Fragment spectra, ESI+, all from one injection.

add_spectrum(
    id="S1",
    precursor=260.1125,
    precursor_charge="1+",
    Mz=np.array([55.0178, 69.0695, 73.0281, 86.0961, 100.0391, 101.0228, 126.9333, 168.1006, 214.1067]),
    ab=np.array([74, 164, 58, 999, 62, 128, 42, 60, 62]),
    ann=["C3H3O+", "C5H9+", "C3H5O2+", "C5H12N+", "C4H6NO2+", "C4H5O3+", "", "", "C10H16NO4+"]
)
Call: C11H18NO6+; most likely C11H17NO6 as [M+H]+. No structure assigned. Likely class: Carboxylic acids and derivatives. Estimated probability 0.98. Retention time: 195 s.

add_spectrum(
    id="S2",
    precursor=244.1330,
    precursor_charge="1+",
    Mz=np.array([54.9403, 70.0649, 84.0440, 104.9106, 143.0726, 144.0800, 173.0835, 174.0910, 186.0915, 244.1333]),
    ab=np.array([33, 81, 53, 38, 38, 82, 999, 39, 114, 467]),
    ann=["", "C4H8N+", "C4H6NO+", "", "", "C10H10N+", "C11H11NO+•", "", "C12H12NO+", "precursor"]
)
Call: C15H18NO2+; most likely C15H17NO2 as [M+H]+. No structure assigned. Likely class: Quinolines and derivatives. Estimated probability 0.73. Retention time: 196 s.

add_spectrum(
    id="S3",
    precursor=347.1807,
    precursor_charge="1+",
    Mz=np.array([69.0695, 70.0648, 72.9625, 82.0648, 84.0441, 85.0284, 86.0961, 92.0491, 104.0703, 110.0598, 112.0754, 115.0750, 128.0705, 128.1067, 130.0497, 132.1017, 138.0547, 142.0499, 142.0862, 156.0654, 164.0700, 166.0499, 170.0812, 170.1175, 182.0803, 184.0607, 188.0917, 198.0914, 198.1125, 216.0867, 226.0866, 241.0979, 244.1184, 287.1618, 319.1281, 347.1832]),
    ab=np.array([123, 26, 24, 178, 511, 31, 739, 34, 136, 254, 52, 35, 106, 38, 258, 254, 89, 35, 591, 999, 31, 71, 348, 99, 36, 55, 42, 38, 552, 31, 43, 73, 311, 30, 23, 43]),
    ann=["C5H9+", "", "", "C5H8N+", "C4H6NO+", "", "C5H12N+", "", "C4H10NO2+", "C6H8NO+", "C6H10NO+", "", "C6H10NO2+", "", "C5H8NO3+", "C6H14NO2+", "C7H8NO2+", "", "C7H12NO2+", "C7H10NO3+", "", "C8H8NO3+", "C8H12NO3+", "C9H16NO2+", "", "C8H10NO4+", "C8H14NO4+", "", "C10H16NO3+", "", "", "", "C11H18NO5+", "", "", "precursor"]
)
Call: C15H27N2O7+; most likely C15H26N2O7 as [M+H]+. No structure assigned. Likely class: Carboxylic acids and derivatives. Estimated probability 0.94. Retention time: 197 s.

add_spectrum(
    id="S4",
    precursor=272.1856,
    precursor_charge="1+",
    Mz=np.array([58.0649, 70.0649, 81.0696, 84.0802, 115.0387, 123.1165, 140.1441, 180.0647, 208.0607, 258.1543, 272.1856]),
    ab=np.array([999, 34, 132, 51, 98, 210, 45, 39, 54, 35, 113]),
    ann=["C3H8N+", "", "C6H9+", "C5H10N+", "C5H7O3+", "C9H15+", "C9H18N+", "", "", "", "precursor"]
)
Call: C14H26NO4+; most likely C14H25NO4 as [M+H]+. No structure assigned. Likely class: Fatty Acyls. Estimated probability 0.97. Retention time: 195 s.
Structure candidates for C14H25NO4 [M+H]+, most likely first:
COC(=O)CCC(=O)OC1CC(C)(C)NC(C)(C)C1, p=0.25
CC1(C)CC(OC(=O)CCCC(=O)O)CC(C)(C)N1, p=0.23
CC(CC(=O)OC1CC(C)(C)NC(C)(C)C1)C(=O)O, p=0.04
none of these, p=0.48

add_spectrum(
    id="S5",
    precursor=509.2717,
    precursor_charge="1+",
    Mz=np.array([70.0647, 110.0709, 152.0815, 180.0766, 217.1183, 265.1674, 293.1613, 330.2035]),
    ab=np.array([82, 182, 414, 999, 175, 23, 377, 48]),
    ann=["C4H8N+", "C5H8N3+", "C7H10N3O+", "C8H10N3O2+", "", "", "", ""]
)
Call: C23H37N6O7+; most likely C23H36N6O7 as [M+H]+. No structure assigned. Likely class: Polypeptides. Estimated probability 0.99. Retention time: 195 s.

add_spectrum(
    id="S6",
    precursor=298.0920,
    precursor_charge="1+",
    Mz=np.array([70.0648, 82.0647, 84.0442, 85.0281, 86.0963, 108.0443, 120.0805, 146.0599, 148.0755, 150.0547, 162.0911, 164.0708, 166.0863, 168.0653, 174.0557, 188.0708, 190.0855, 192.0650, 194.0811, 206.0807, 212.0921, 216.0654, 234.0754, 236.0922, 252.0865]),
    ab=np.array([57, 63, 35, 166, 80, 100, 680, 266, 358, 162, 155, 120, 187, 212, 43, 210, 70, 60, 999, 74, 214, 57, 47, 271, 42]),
    ann=["C4H8N+", "C5H8N+", "", "C4H5O2+", "C5H12N+", "C6H6NO+", "C8H10N+", "C9H8NO+", "C9H10NO+", "C8H8NO2+", "C10H12NO+", "C9H10NO2+", "C9H12NO2+", "C8H10NO3+", "", "C11H10NO2+", "C11H12NO2+", "C10H10NO3+", "C10H12NO3+", "C11H12NO3+", "C10H14NO4+", "C12H10NO3+", "C12H12NO4+", "C12H14NO4+", "C12H14NO5+"]
)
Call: C13H16NO7+; most likely C13H15NO7 as [M+H]+. No structure assigned. Likely class: Carboxylic acids and derivatives. Estimated probability 0.96. Retention time: 194 s.

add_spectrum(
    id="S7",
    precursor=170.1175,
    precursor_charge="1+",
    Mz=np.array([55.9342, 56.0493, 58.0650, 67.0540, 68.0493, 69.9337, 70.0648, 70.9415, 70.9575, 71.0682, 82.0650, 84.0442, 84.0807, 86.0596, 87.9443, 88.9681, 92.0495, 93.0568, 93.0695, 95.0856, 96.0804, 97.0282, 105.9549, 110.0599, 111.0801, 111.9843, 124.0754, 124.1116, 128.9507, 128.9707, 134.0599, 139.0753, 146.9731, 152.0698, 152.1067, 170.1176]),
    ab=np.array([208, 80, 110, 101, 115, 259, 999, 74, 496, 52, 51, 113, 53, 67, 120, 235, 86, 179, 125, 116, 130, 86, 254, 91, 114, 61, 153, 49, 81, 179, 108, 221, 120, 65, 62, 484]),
    ann=["", "C3H6N+", "C3H8N+", "C5H7+", "C4H6N+", "", "C4H8N+", "", "", "", "C5H8N+", "C4H6NO+", "C5H10N+", "C4H8NO+", "", "", "C6H6N+", "C6H7N+•", "C7H9+", "C7H11+", "C6H10N+", "C5H5O2+", "", "C6H8NO+", "C7H11O+", "", "C7H10NO+", "C8H14N+", "", "", "", "C8H11O2+", "", "", "C9H14NO+", "precursor"]
)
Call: Composition C9H16NO2+; not identified further. Estimated probability 1.00. Retention time: 196 s.

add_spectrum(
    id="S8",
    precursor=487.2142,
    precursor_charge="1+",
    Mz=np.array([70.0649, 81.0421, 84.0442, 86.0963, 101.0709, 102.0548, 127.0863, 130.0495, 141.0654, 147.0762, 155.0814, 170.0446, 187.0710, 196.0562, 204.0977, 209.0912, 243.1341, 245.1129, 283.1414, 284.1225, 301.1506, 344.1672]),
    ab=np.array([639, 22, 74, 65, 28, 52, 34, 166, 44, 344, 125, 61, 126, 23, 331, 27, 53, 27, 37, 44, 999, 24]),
    ann=["C4H8N+", "", "C4H6NO+", "C5H12N+", "", "C4H8NO2+", "", "C5H8NO3+", "C6H9N2O2+", "C5H11N2O3+", "C7H11N2O2+", "C7H8NO4+", "C7H11N2O4+", "", "C7H14N3O4+", "", "", "", "", "", "C12H21N4O5+", ""]
)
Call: C19H31N6O9+; most likely C19H30N6O9 as [M+H]+. No structure assigned. Estimated probability 0.99. Retention time: 198 s.
Structure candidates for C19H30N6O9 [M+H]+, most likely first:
NCC(=O)NC(CCC(=O)O)C(=O)N1CCCC1C(=O)NCC(=O)NC(CCC(N)=O)C(=O)O (in silico), p=0.10
none of these, p=0.90

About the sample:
Source: Amycolatopsis japonicum
Acquired on: Orbitrap ID-X
Preparation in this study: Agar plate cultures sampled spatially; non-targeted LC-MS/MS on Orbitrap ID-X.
Sample metadata: setting: agar plate
Project: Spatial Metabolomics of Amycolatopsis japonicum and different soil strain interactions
